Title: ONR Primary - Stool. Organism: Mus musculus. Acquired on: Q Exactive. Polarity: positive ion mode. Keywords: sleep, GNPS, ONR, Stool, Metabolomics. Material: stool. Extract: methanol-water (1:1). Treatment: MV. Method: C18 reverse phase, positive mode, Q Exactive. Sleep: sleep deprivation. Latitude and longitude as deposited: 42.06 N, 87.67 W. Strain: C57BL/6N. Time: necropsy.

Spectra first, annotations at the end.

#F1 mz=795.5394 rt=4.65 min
Top:
353.2468 [C24H33O2+]
High:
271.1687 [C18H23O2+]	335.2364 [C24H31O+]	371.2589 [C24H35O3+]
Mid:
147.0441 [C9H7O2+]	177.0545 [C10H9O3+]	235.1474 [C18H19+]	245.1538 [C16H21O2+]	253.1587 [C18H21O+]	317.2254 [C24H29+]	354.2505	372.2633	389.2668 [C24H37O4+]
Low:
145.1016 [C11H13+]	225.1636 [C17H21+]	390.2686	430.6668
#F2 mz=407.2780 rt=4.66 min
Top:
353.2473 [C24H33O2+ (3 H2O lost)]
High:
243.1376	307.2410 [C23H31+ (CH8O5 lost)]	335.2364 [C24H31O+ (H8O4 lost)]	371.2574 [C24H35O3+ (2 H2O lost)]
Mid:
81.0699 [C6H9+]	95.0854 [C7H11+]	105.0698 [C8H9+]	107.0853 [C8H11+]	109.1012 [C8H13+]	119.0853 [C9H11+]	121.1012 [C9H13+]	145.1010 [C11H13+]	147.1167 [C11H15+]	157.1009 [C12H13+]	159.1167 [C12H15+]	161.1325 [C12H17+]	171.1161 [C13H15+]	185.1323 [C14H17+]	187.1477	197.1323 [C15H17+]	199.1478 [C15H19+]	211.1487 [C16H19+ (C8H20O5 lost)]	213.1631 [C16H21+ (C8H18O5 lost)]	231.1733 [C16H23O+ (C8H16O4 lost)]	271.1695	354.2511	389.2699 [C24H37O4+ (H2O lost)]
#F3 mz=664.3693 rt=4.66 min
Top:
149.0960 [C10H13O+]	425.3053 [C28H41O3+]	471.3087 [C29H43O5+ (C6H11NO6 lost)]
High:
407.2940 [C28H39O2+]	453.2988 [C29H41O4+]
Mid:
55.0547 [C4H7+]	119.0853 [C9H11+]	133.1007 [C10H13+]	135.1163 [C10H15+]	159.1169 [C12H15+]	161.1332 [C12H17+]	173.1330 [C13H17+]	175.1477 [C13H19+]	185.1326 [C14H17+]	187.1481 [C14H19+]	189.1269 [C13H17O+]	199.1483 [C15H19+]	203.1429 [C14H19O+]	205.1234	207.1368 [C13H19O2+]	217.1579 [C15H21O+]	228.8892	231.1380 [C15H19O2+]	233.1522	245.1544 [C16H21O2+]	265.1563	379.0038	426.3026
#F4 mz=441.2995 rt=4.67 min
Top:
95.0854 [C7H11+]	149.0959 [C10H13O+]	163.1481 [C12H19+]	177.0541
High:
81.0699 [C6H9+]	93.0698 [C7H9+]	105.0697 [C8H9+]	107.0853 [C8H11+]	109.1009 [C8H13+]	119.0854 [C9H11+]	121.1010 [C9H13+]	123.1168 [C9H15+]	133.1010 [C10H13+]	135.1164 [C10H15+]	145.1010 [C11H13+]	147.1167 [C11H15+]	149.1324 [C11H17+]	159.1167 [C12H15+]	173.1323 [C13H17+]	175.1475 [C13H19+]	187.1484 [C14H19+]
Mid:
131.0856 [C10H11+]	145.0281	161.1320 [C12H17+]	177.1634 [C13H21+]	189.1276 [C13H17O+]	189.1637 [C14H21+]	191.1430
#F5 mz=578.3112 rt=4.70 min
Top:
148.0036
High:
524.2792	542.2911
Mid:
95.0853 [C7H11+]	159.1168 [C12H15+]	560.3022 [C29H47NNaO6S+ (H2O lost)]	578.3149 [C29H49NNaO7S+ precursor]
Low:
81.0699 [C6H9+]	85.0648	86.0968	91.0536	97.1010	107.0851	109.1007	133.1008	135.1167	145.1009	147.1171	184.0729	201.9157	267.2112	271.2060 [C19H27O+]	398.2788	402.2350	403.2444	437.2442	525.2817	543.2926

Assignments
F1 (795.5394): Composition C48H75O9+; not identified further. This ion alone may not settle the call. Estimated probability 0.94.
F2 (407.2780): Neutral formula C24H38O5 ([M+H]+); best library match 3-alpha-7-beta-12-keto, SMILES CC(CCC(=O)O)C1CCC2C3C(O)CC4CC(O)CCC4(C)C3CC(=O)C12C.
F3 (664.3693): Ion C35H54NO11+, likely [M+NH4]+ of C35H50O11; structure open. Estimated probability 0.94.
F4 (441.2995): Level 3: related to the [M+H]+ ion of a known compound, CC1(C(=O)O)CCC2(C)CCC3(C)C(=C2C1)CC(=O)C1C2(C)CCC(=O)C(C)(C)C2CCC13C, with -C2H4 (-28.0313 Da). That gives C28H40O4 ([M+H]+). Treat the relationship as a lead only.
F5 (578.3112): Tentative composition C29H49NNaO7S+.
Candidates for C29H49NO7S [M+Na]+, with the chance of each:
CC(=CCCC(C)C1CCC2C3C(O)CC4CC(O)CCC4(C)C3CC(O)C12C)C(=O)NCCS(=O)(=O)O (in silico), p=10%
other, p=90%
